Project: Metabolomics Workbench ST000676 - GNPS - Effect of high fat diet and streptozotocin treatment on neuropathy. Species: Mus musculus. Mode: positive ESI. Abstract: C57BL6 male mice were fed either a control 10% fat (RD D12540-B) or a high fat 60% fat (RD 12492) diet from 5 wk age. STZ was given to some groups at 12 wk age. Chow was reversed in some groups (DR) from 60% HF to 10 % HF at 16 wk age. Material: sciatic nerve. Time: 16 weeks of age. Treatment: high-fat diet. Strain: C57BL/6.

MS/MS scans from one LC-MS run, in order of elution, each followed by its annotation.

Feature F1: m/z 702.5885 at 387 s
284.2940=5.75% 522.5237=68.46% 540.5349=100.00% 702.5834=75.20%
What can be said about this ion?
[M+H]+ of C40H79NO8. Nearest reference: HexCer 34:0;O2; the fit is partial. Belongs to hexosylceramide.
Peak assignments: 284.2940: C18H38NO+ | 522.5237: C34H68NO2+ | 540.5349: C34H70NO3+ | 702.5834: C40H80NO8+ precursor

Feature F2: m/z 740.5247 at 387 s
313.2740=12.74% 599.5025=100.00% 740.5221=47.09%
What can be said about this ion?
The ion is C41H75NO8P+. Estimated probability 1.00.
Peak assignments: 313.2740: C19H37O3+ | 599.5025: C39H67O4+ | 740.5221: C41H75NO8P+ precursor

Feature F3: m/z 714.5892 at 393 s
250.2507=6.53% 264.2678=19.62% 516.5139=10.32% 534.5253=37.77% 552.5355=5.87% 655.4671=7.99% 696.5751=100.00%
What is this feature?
C41H80NO8+; most likely C41H79NO8 as [M+H]+. No structure assigned. Class: Sphingolipids. Estimated probability 0.99.
Peak assignments: 264.2678: C18H34N+ | 516.5139: C35H66NO+ | 534.5253: C35H68NO2+ | 552.5355: C35H70NO3+ | 696.5751: C41H78NO7+

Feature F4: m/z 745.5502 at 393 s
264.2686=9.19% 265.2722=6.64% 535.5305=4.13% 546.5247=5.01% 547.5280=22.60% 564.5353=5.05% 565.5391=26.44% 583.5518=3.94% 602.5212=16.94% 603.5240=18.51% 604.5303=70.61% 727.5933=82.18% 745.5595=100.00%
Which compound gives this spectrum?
Unassigned.

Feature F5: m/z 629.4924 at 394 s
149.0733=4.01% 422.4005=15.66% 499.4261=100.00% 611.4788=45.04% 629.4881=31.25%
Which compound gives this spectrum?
C35H69N2O5S+; most likely C35H68N2O5S as [M+H]+. No structure assigned. Estimated probability 0.98.
Structure candidates for C35H68N2O5S [M+H]+, most likely first: CCCCCCCCCCCCCCCCCCCCCCCC(=O)SCCNC(=O)CCNC(=O)C(O)C(C)(C)CO (in silico), p=0.11 | none of these, p=0.89
Peak assignments: 149.0733: C5H13N2OS+ | 422.4005: C27H52NO2+ | 611.4788: C35H67N2O4S+ | 629.4881: C35H69N2O5S+ precursor

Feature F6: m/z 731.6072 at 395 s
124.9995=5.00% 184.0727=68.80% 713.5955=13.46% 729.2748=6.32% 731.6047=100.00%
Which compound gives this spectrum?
Level 3: SM 36:1;O2 | C41H83N2O6P | [M+H]+.
Peak assignments: 124.9995: C2H6O4P+ | 184.0727: C5H15NO4P+ | 713.5955: C41H82N2O5P+ | 731.6047: C41H84N2O6P+ precursor

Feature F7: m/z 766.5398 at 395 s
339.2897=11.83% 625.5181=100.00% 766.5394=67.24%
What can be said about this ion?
The ion is C43H77NO8P+. Class: Glycerophospholipids. Estimated probability 1.00.
Peak assignments: 339.2897: C21H39O3+ | 625.5181: C41H69O4+ | 766.5394: C43H77NO8P+ precursor

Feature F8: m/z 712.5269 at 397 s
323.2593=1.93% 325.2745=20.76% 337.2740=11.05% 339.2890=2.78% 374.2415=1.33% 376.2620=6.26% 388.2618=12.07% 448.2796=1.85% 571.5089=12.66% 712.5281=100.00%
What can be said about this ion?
C40H75NO7P+; most likely C40H74NO7P as [M+H]+. No structure assigned. Class: Glycerophospholipids. Estimated probability 0.98.
Peak assignments: 323.2593: C20H35O3+ | 325.2745: C20H37O3+ | 337.2740: C21H37O3+ | 339.2890: C21H39O3+ | 448.2796: C22H43NO6P+ | 571.5089: C38H67O3+ | 712.5281: C40H75NO7P+ precursor

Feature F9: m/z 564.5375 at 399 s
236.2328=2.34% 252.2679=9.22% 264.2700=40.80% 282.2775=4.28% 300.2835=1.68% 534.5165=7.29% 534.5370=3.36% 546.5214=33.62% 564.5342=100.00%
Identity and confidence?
Level 3: Cer 18:1;O2/18:1 | C36H69NO3 | [M+H]+.
Peak assignments: 252.2679: C17H34N+ | 264.2700: C18H34N+ | 282.2775: C18H36NO+ | 546.5214: C36H68NO2+ | 564.5342: C36H70NO3+ precursor

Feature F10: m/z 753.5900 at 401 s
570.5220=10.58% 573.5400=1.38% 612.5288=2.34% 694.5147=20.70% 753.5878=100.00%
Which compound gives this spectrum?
[M+Na]+ of SM 36:1;O2, C41H83N2O6P. Estimated probability 0.95.
Peak assignments: 694.5147: C38H74NNaO6P+ | 753.5878: C41H83N2NaO6P+ precursor

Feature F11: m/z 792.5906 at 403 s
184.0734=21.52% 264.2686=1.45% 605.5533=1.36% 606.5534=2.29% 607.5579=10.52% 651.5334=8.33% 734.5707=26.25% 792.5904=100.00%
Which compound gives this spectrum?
[M+H]+ of PC O-38:6, C46H82NO7P (rule-based lipid annotation). Only the total of carbons and double bonds is known.
Peak assignments: 184.0734: C5H15NO4P+ | 264.2686: C18H34N+ | 792.5904: C46H83NO7P+ precursor

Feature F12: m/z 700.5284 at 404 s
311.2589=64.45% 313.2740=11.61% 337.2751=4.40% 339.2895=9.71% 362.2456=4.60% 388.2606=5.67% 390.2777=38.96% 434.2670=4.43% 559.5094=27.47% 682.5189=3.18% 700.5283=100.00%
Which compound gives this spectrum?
C39H75NO7P+; most likely C39H74NO7P as [M+H]+. No structure assigned. Class: Glycerophospholipids. Estimated probability 1.00.
Peak assignments: 311.2589: C19H35O3+ | 313.2740: C19H37O3+ | 337.2751: C21H37O3+ | 339.2895: C21H39O3+ | 388.2606: C20H39NO4P+ | 390.2777: C20H41NO4P+ | 434.2670: C21H41NO6P+ | 559.5094: C37H67O3+ | 682.5189: C39H73NO6P+ | 700.5283: C39H75NO7P+ precursor
